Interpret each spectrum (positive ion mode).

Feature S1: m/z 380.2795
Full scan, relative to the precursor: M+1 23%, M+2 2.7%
85.1013: 14 = C6H13+; 102.1278: 100 = C6H16N+
Annotation?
Ion formula C22H38NO4+; adduct and structure open. It comes off at 8.1 min. Collision energy 30.

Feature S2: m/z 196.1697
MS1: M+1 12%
81.0698: 1 = C6H9+; 84.0444: 1 = C4H6NO+; 95.0854: 1 = C7H11+; 196.1696: 100 = C12H22NO+ precursor
Best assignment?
Ion formula C12H22NO+; adduct and structure open. It comes off at 8.1 min. Collision energy 30.

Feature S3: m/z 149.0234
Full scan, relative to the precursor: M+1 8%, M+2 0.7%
93.0332: 3 = C6H5O+; 111.0443: 2; 121.0283: 23 = C7H5O2+; 121.0396: 5; 149.0233: 100 = C8H5O3+ precursor
Which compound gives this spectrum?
Ion formula C8H5O3+; adduct and structure open. It comes off at 8.1 min. Collision energy 30.

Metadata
Species: Homo sapiens
Mass spectrometer: Thermo Q Exactive HF hybrid Orbitrap
Study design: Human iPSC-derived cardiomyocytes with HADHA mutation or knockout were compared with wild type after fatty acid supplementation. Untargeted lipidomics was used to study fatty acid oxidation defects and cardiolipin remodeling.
Time: 6 days
Material: iPSC-derived cardiomyocytes
Mass range: lowmz
Genotype: HADHA mutant
Treatment: fatty acid supplementation
Method: reversed phase C18, positive mode
Title: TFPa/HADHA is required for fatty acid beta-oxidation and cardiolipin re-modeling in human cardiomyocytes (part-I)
